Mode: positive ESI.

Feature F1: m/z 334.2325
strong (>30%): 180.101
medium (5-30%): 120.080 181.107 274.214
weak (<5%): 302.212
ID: C20H32NO3+; most likely C20H31NO3 as [M+H]+. No structure assigned. Estimated probability 0.99. Eluted at 6.4 min.
Candidates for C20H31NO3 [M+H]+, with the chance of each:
  CCCCCCCCCC(=O)NC(Cc1ccccc1)C(=O)OC (in silico) 0.19
  not listed 0.81
Assigned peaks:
  120.080 = C8H10N+
  180.101 = C10H14NO2+ (loss of C10H18O)

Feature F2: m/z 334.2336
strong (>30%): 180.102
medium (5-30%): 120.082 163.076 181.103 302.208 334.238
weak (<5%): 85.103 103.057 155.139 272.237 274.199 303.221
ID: C20H32NO3+; most likely C20H31NO3 as [M+H]+. No structure assigned. Estimated probability 0.97. Eluted at 6.3 min.
Candidates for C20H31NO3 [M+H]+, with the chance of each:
  CCCCCCCCCC(=O)NC(Cc1ccccc1)C(=O)OC (in silico) 0.19
  not listed 0.81
Assigned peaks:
  120.082 = C8H10N+
  163.076 = C10H11O2+ (loss of C10H21NO)
  180.102 = C10H14NO2+ (loss of C10H18O)
  334.238 = C20H32NO3+ (precursor)

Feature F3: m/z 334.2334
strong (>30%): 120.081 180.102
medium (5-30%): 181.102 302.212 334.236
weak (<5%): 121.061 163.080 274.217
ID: C20H32NO3+; most likely C20H31NO3 as [M+H]+. No structure assigned. Class: Carboxylic acids and derivatives. Estimated probability 0.99. Eluted at 6.3 min.
Candidates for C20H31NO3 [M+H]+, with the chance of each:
  CCCCCCCCCC(=O)NC(Cc1ccccc1)C(=O)OC (in silico) 0.19
  not listed 0.81
Assigned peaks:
  120.081 = C8H10N+
  180.102 = C10H14NO2+ (loss of C10H18O)
  181.102 = C14H13+ (loss of C6H19NO3)
  302.212 = C19H28NO2+ (loss of CH4O)
  334.236 = C20H32NO3+ (precursor)

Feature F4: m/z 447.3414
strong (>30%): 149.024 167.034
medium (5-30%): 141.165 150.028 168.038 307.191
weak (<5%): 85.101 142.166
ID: C28H47O4+; most likely C28H46O4 as [M+H]+. No structure assigned. Estimated probability 0.92. Eluted at 8.9 min.
Candidates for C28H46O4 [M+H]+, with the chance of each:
  bis(3-ethyl-2-methylheptan-2-yl) benzene-1,2-dicarboxylate, CCCCC(CC)C(C)(C)OC(=O)c1ccccc1C(=O)OC(C)(C)C(CC)CCCC 0.07
  bis(2-propylheptyl) benzene-1,2-dicarboxylate, CCCCCC(CCC)COC(=O)c1ccccc1C(=O)OCC(CCC)CCCCC 0.06
  CC(CCC(=O)OC(C)(C)C)C1CCC2C3C(O)CC4CC(=O)CCC4(C)C3CCC12C 0.05
  not listed 0.82
Assigned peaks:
  85.101 = C6H13+
  141.165 = C10H21+
  149.024 = C8H5O3+
  167.034 = C8H7O4+
  307.191 = C18H27O4+ (loss of C10H20)

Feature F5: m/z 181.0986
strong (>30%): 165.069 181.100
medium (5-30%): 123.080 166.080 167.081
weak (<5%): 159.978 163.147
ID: Ion formula C14H13+; adduct and structure open. Estimated probability 0.98. Eluted at 6.1 min.
Candidates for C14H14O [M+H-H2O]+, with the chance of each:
  4-methylbenzhydrol, Cc1ccc(C(O)c2ccccc2)cc1 0.07
  (2-methylphenyl)-phenylmethanol, Cc1ccccc1C(O)c1ccccc1 0.04
  not listed 0.89
Assigned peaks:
  165.069 = C13H9+ (loss of CH4)
  181.100 = C14H13+ (precursor)

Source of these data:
Instrument: maXis
Preparation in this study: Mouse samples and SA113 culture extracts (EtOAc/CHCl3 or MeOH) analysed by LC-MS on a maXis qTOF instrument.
Study design: Mice with atopic dermatitis model samples grouped G1 to G4 were analysed by LC-MS, alongside cultures of Staphylococcus aureus SA113 extracted with different solvents. Blanks and a standard mix were run for quality control.
Sample: extract: ethyl acetate/chloroform; strain: SA113; run type: medium control
Title: Staphylococcus aureus SA113 - Mice atopic dermatitis experiments
Tags: atopic dermatitis, Staphylococcus aureus
